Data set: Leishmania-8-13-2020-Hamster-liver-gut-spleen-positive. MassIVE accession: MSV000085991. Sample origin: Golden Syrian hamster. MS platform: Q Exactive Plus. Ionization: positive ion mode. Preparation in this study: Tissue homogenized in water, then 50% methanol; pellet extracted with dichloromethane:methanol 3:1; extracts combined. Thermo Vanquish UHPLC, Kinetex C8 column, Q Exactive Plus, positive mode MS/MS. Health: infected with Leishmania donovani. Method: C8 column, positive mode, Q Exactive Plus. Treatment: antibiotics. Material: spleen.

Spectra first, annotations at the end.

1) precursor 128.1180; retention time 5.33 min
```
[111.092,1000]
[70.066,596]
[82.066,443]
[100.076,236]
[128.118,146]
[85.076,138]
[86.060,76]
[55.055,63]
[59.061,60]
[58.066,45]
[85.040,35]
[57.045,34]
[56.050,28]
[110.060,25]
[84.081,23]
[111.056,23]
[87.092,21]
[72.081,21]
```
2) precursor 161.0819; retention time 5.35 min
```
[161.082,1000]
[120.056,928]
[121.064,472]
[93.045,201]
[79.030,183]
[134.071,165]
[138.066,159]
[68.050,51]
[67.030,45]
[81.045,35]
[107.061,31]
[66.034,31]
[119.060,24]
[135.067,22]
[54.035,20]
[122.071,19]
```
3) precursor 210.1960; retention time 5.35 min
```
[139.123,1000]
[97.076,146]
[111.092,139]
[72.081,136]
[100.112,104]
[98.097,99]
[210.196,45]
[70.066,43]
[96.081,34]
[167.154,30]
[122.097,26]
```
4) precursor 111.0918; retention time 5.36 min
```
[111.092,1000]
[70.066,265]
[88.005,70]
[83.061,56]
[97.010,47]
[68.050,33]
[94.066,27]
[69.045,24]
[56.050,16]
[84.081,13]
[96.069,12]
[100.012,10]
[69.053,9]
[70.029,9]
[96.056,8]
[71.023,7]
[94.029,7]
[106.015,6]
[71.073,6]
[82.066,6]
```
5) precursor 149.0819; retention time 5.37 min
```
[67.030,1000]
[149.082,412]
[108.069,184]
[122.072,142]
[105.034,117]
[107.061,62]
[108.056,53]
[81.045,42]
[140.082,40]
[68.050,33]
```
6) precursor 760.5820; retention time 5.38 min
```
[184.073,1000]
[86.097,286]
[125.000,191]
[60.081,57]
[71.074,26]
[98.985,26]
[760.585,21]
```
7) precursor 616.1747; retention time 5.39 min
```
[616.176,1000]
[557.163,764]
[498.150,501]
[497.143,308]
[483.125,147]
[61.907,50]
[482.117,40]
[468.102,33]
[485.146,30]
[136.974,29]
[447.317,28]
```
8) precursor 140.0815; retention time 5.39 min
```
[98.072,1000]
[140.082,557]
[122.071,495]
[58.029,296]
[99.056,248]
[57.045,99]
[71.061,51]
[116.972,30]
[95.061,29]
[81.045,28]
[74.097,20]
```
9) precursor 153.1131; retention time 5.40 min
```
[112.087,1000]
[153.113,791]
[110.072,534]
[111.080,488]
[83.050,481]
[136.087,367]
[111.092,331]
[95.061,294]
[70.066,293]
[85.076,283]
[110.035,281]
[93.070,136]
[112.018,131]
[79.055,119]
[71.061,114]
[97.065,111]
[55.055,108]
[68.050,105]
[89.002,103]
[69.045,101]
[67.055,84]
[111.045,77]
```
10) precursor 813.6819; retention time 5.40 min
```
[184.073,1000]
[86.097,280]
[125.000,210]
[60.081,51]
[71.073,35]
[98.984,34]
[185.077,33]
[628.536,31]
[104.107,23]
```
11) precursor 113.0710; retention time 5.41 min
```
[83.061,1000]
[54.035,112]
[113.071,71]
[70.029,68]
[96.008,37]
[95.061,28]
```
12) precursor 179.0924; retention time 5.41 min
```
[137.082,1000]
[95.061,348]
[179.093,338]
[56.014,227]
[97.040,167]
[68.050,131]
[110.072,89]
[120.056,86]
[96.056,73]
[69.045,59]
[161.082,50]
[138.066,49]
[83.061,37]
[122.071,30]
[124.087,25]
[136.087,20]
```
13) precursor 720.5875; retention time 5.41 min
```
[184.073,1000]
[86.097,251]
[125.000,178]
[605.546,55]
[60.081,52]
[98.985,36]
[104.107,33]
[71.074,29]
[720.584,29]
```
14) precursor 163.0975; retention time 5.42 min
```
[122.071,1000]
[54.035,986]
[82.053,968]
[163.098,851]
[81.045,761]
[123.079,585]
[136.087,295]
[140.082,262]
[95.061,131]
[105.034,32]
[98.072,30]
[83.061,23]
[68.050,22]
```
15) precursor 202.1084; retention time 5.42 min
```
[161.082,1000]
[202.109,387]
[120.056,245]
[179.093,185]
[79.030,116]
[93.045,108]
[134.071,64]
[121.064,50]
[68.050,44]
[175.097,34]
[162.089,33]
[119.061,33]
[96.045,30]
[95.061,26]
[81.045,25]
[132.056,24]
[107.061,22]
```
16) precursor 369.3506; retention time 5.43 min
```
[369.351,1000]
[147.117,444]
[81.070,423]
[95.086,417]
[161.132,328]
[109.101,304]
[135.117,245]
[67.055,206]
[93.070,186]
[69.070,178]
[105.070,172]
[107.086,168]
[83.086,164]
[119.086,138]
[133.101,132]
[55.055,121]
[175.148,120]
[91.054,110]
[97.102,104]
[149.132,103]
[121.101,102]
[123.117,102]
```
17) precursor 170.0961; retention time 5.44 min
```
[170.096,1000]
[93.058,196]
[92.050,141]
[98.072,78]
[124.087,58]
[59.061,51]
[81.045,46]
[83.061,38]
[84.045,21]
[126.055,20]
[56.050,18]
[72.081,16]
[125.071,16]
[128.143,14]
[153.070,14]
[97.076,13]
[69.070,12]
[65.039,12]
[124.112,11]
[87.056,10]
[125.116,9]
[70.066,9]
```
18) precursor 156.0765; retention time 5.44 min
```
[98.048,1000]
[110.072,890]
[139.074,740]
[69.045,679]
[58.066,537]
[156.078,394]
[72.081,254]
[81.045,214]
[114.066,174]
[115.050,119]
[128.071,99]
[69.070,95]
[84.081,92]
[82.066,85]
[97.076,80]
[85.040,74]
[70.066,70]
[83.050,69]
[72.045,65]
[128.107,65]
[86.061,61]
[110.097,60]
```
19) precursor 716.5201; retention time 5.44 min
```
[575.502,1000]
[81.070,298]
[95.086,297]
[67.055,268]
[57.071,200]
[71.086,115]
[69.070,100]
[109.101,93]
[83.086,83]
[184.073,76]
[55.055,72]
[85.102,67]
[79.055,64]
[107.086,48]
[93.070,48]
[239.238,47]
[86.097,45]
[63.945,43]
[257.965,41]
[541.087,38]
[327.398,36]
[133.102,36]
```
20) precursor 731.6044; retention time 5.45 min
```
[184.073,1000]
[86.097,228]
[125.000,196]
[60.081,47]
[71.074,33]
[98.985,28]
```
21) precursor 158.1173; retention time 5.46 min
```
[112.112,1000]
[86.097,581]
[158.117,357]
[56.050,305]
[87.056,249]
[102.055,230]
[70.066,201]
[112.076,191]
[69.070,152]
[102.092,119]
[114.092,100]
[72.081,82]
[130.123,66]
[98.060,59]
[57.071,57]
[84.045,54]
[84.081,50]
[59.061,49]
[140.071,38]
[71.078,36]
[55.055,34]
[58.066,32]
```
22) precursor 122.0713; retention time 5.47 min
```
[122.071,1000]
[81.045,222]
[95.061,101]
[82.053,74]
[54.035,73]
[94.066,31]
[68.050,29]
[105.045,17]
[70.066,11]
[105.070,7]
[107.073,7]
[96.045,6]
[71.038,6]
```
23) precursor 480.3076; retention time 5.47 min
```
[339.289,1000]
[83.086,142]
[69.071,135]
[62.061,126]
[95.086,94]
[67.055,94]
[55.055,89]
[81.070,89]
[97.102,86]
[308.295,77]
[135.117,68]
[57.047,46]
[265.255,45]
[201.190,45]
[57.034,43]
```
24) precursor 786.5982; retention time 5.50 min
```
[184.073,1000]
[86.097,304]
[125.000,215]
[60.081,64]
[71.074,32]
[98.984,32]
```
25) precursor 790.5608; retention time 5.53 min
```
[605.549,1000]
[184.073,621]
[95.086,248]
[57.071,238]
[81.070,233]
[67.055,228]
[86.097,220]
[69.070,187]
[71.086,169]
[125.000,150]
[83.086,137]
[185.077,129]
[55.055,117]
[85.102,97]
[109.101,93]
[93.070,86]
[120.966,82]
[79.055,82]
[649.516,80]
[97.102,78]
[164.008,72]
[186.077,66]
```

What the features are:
1 (128.1180): C6H14N3+; most likely C6H13N3 as [M+H]+. No structure assigned.
Annotated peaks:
  128.118 C6H14N3+ (precursor)
  111.092 C6H11N2+ (loss of NH3)
  85.076 C4H9N2+ (loss of C2H5N)
  82.066 C5H8N+ (loss of CH6N2)
  70.066 C4H8N+ (loss of C2H6N2)
  59.061 C2H7N2+ (loss of C4H7N)
  58.066 C3H8N+ (loss of C3H6N2)
  55.055 C4H7+ (loss of C2H7N3)
Candidates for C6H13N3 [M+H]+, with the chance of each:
  2-(2-methyl-4,5-dihydroimidazol-1-yl)ethanamine, CC1=NCCN1CCN, p=0.23
  (2-methyl-1,4,5,6-tetrahydropyrimidin-6-yl)methanamine, CC1=NCCC(CN)N1, p=0.06
  2,6-dimethyl-1,4,5,6-tetrahydropyrimidin-4-amine, CC1=NC(N)CC(C)N1, p=0.04
  other, p=0.67
2 (161.0819): Composition C8H9N4+; not identified further.
Annotated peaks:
  161.082 C8H9N4+ (precursor)
  134.071 C7H8N3+ (loss of HCN)
  121.064 C6H7N3+•
  120.056 C6H6N3+ (loss of C2H3N)
  93.045 C5H5N2+ (loss of C3H4N2)
  79.030 C4H3N2+ (loss of C4H6N2)
  68.050 C4H6N+ (loss of C4H3N3)
  67.030 C3H3N2+ (loss of C5H6N2)
3 (210.1960): Composition C12H24N3+; not identified further.
Annotated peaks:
  210.196 C12H24N3+ (precursor)
  139.123 C8H15N2+ (loss of C4H9N)
  111.092 C6H11N2+ (loss of C6H13N)
  100.112 C6H14N+
  98.097 C6H12N+
  97.076 C5H9N2+
  72.081 C4H10N+
  70.066 C4H8N+
4 (111.0918): Composition C6H11N2+; not identified further.
Annotated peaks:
  111.092 C6H11N2+ (precursor)
  94.066 C6H8N+ (loss of NH3)
  84.081 C5H10N+ (loss of HCN)
  83.061 C4H7N2+ (loss of C2H4)
  70.066 C4H8N+ (loss of C2H3N)
  69.045 C3H5N2+ (loss of C3H6)
  68.050 C4H6N+ (loss of C2H5N)
  56.050 C3H6N+ (loss of C3H5N)
5 (149.0819): Composition C7H9N4+; not identified further.
Annotated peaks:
  149.082 C7H9N4+ (precursor)
  122.072 C6H8N3+ (loss of HCN)
  108.069 C6H8N2+•
  108.056 C5H6N3+ (loss of C2H3N)
  107.061 C6H7N2+ (loss of CH2N2)
  81.045 C4H5N2+ (loss of C3H4N2)
  67.030 C3H3N2+ (loss of C4H6N2)
6 (760.5820): Level 3: PC 34:1 | C42H82NO8P | [M+H]+.
Annotated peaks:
  760.585 C42H83NO8P+ (precursor)
  184.073 C5H15NO4P+
  125.000 C2H6O4P+
  86.097 C5H12N+
  60.081 C3H10N+
7 (616.1747): Unknown.
8 (140.0815): Composition C6H10N3O+; not identified further. Likely class: Organonitrogen compounds.
Annotated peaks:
  140.082 C6H10N3O+ (precursor)
  122.071 C6H8N3+ (loss of H2O)
  99.056 C4H7N2O+ (loss of C2H3N)
  98.072 C4H8N3+ (loss of C2H2O)
  71.061 C3H7N2+ (loss of C3H3NO)
  58.029 C2H4NO+ (loss of C4H6N2)
  57.045 C2H5N2+ (loss of C4H5NO)
9 (153.1131): Composition C7H13N4+; not identified further.
Annotated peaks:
  153.113 C7H13N4+ (precursor)
  136.087 C7H10N3+ (loss of NH3)
  112.087 C5H10N3+ (loss of C2H3N)
  111.092 C6H11N2+ (loss of CH2N2)
  110.072 C5H8N3+ (loss of C2H5N)
  95.061 C5H7N2+ (loss of C2H6N2)
  85.076 C4H9N2+ (loss of C3H4N2)
  71.061 C3H7N2+ (loss of C4H6N2)
  70.066 C4H8N+ (loss of C3H5N3)
  69.045 C3H5N2+ (loss of C4H8N2)
  68.050 C4H6N+ (loss of C3H7N3)
  67.055 C5H7+ (loss of C2H6N4)
  55.055 C4H7+ (loss of C3H6N4)
10 (813.6819): SM 42:2;O2, C47H93N2O6P, [M+H]+; sphingomyelin by its class-specific fragments.
Annotated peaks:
  184.073 C5H15NO4P+
  125.000 C2H6O4P+
  86.097 C5H12N+
  60.081 C3H10N+
11 (113.0710): C5H9N2O+; most likely C5H8N2O as [M+H]+. No structure assigned.
Annotated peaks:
  113.071 C5H9N2O+ (precursor)
  83.061 C4H7N2+ (loss of CH2O)
  70.029 C3H4NO+ (loss of C2H5N)
  54.035 C3H4N+ (loss of C2H5NO)
12 (179.0924): Composition C8H11N4O+; not identified further. Likely class: Azoles.
Annotated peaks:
  179.093 C8H11N4O+ (precursor)
  161.082 C8H9N4+ (loss of H2O)
  138.066 C6H8N3O+ (loss of C2H3N)
  137.082 C6H9N4+ (loss of C2H2O)
  120.056 C6H6N3+ (loss of C2H5NO)
  110.072 C5H8N3+ (loss of C3H3NO)
  97.040 C4H5N2O+ (loss of C4H6N2)
  96.056 C4H6N3+ (loss of C4H5NO)
  95.061 C5H7N2+ (loss of C3H4N2O)
  69.045 C3H5N2+
  68.050 C4H6N+
  56.014 C2H2NO+
13 (720.5875): ether phosphatidylcholine; PC O-32:0; C40H82NO7P; [M+H]+.
Annotated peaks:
  720.584 C40H83NO7P+ (precursor)
  184.073 C5H15NO4P+
  125.000 C2H6O4P+
  86.097 C5H12N+
  60.081 C3H10N+
14 (163.0975): Composition C8H11N4+; not identified further.
Annotated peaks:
  163.098 C8H11N4+ (precursor)
  136.087 C7H10N3+ (loss of HCN)
  123.079 C6H9N3+•
  122.071 C6H8N3+ (loss of C2H3N)
  95.061 C5H7N2+ (loss of C3H4N2)
  81.045 C4H5N2+ (loss of C4H6N2)
  54.035 C3H4N+
15 (202.1084): Composition C10H12N5+; not identified further.
Annotated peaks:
  202.109 C10H12N5+ (precursor)
  161.082 C8H9N4+ (loss of C2H3N)
  134.071 C7H8N3+ (loss of C3H4N2)
  120.056 C6H6N3+ (loss of C4H6N2)
  93.045 C5H5N2+
  79.030 C4H3N2+
  68.050 C4H6N+
16 (369.3506): Composition C27H45+; not identified further. Likely class: Steroids and steroid derivatives.
Annotated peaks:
  369.351 C27H45+ (precursor)
  175.148 C13H19+
  161.132 C12H17+
  149.132 C11H17+
  147.117 C11H15+
  135.117 C10H15+
  133.101 C10H13+
  123.117 C9H15+
  121.101 C9H13+
  119.086 C9H11+
  109.101 C8H13+
  107.086 C8H11+
  105.070 C8H9+
  97.102 C7H13+
  95.086 C7H11+
  93.070 C7H9+
  91.054 C7H7+
  83.086 C6H11+
  81.070 C6H9+
  69.070 C5H9+
  67.055 C5H7+
  55.055 C4H7+
17 (170.0961): Composition C12H12N+; not identified further. Likely class: Benzene and substituted derivatives.
Annotated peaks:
  170.096 C12H12N+ (precursor)
  153.070 C12H9+ (loss of NH3)
  93.058 C6H7N+•
  92.050 C6H6N+ (loss of C6H6)
  70.066 C4H8N+
  65.039 C5H5+
  56.050 C3H6N+
18 (156.0765): C6H10N3O2+; most likely C6H9N3O2 as [M+H]+. No structure assigned.
Annotated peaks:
  156.078 C6H10N3O2+ (precursor)
  139.074 C6H9N3O+•
  115.050 C4H7N2O2+ (loss of C2H3N)
  114.066 C4H8N3O+ (loss of C2H2O)
  110.072 C5H8N3+ (loss of CH2O2)
  97.076 C5H9N2+ (loss of CHNO2)
  86.061 C4H8NO+ (loss of C2H2N2O)
  85.040 C3H5N2O+ (loss of C3H5NO)
  84.081 C5H10N+ (loss of CN2O2)
  82.066 C5H8N+ (loss of CH2N2O2)
  81.045 C4H5N2+ (loss of C2H5NO2)
  72.081 C4H10N+ (loss of C2N2O2)
  72.045 C3H6NO+ (loss of C3H4N2O)
  70.066 C4H8N+ (loss of C2H2N2O2)
  69.070 C5H9+ (loss of CHN3O2)
  69.045 C3H5N2+ (loss of C3H5NO2)
  58.066 C3H8N+ (loss of C3H2N2O2)
Candidates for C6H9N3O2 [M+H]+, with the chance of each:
  histidine, NC(Cc1c[nH]cn1)C(=O)O, p=0.35
  other, p=0.65
19 (716.5201): Composition C39H75NO8P+; not identified further. Likely class: Glycerophospholipids.
Annotated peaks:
  575.502 C37H67O4+
  239.238 C16H31O+
  184.073 C5H15NO4P+
  109.101 C8H13+
  107.086 C8H11+
  95.086 C7H11+
  93.070 C7H9+
  86.097 C5H12N+
  85.102 C6H13+
  83.086 C6H11+
  81.070 C6H9+
  79.055 C6H7+
  71.086 C5H11+
  69.070 C5H9+
  67.055 C5H7+
  57.071 C4H9+
  55.055 C4H7+
20 (731.6044): sphingomyelin; SM 36:1;O2; C41H83N2O6P; [M+H]+.
Annotated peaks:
  184.073 C5H15NO4P+
  125.000 C2H6O4P+
  86.097 C5H12N+
  60.081 C3H10N+
21 (158.1173): C8H16NO2+; most likely C8H15NO2 as [M+H]+. No structure assigned.
Annotated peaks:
  158.117 C8H16NO2+ (precursor)
  130.123 C7H16NO+ (loss of CO)
  114.092 C6H12NO+ (loss of C2H4O)
  112.112 C7H14N+ (loss of CH2O2)
  112.076 C6H10NO+ (loss of C2H6O)
  102.092 C5H12NO+ (loss of C3H4O)
  102.055 C4H8NO2+ (loss of C4H8)
  98.060 C5H8NO+ (loss of C3H8O)
  86.097 C5H12N+ (loss of C3H4O2)
  84.081 C5H10N+ (loss of C3H6O2)
  84.045 C4H6NO+ (loss of C4H10O)
  72.081 C4H10N+ (loss of C4H6O2)
  70.066 C4H8N+ (loss of C4H8O2)
  69.070 C5H9+ (loss of C3H7NO2)
  57.071 C4H9+
  56.050 C3H6N+
Candidates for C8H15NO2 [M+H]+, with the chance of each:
  2-(ethenylamino)-4-methylpentanoic acid, C=CNC(CC(C)C)C(=O)O, p=0.13
  2-methyl-4-(2-methylpropyl)-1,3-oxazolidin-5-one, CC(C)CC1NC(C)OC1=O, p=0.04
  other, p=0.83
22 (122.0713): Composition C6H8N3+; not identified further.
Annotated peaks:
  122.071 C6H8N3+ (precursor)
  105.045 C6H5N2+ (loss of NH3)
  95.061 C5H7N2+ (loss of HCN)
  81.045 C4H5N2+ (loss of C2H3N)
  68.050 C4H6N+ (loss of C2H2N2)
  54.035 C3H4N+ (loss of C3H4N2)
23 (480.3076): Level 3: LPE 18:1 | C23H46NO7P | [M+H]+. The chain is known only by its carbons and double bonds.
Annotated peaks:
  339.289 C21H39O3+
  308.295 C20H38NO+
  135.117 C10H15+
  97.102 C7H13+
  95.086 C7H11+
  83.086 C6H11+
  81.070 C6H9+
  69.071 C5H9+
  67.055 C5H7+
  62.061 C2H8NO+
  57.034 C3H5O+
  55.055 C4H7+
24 (786.5982): [M+H]+ of PC 36:2, C44H84NO8P (rule-based lipid annotation).
Annotated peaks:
  184.073 C5H15NO4P+
  125.000 C2H6O4P+
  86.097 C5H12N+
  60.081 C3H10N+
25 (790.5608): phosphatidylserine; PS 36:1; C42H80NO10P; [M+H]+.
Annotated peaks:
  649.516 C36H74O7P+
  605.549 C39H73O4+
  109.101 C8H13+
  97.102 C7H13+
  95.086 C7H11+
  93.070 C7H9+
  85.102 C6H13+
  83.086 C6H11+
  81.070 C6H9+
  79.055 C6H7+
  71.086 C5H11+
  69.070 C5H9+
  67.055 C5H7+
  57.071 C4H9+
  55.055 C4H7+
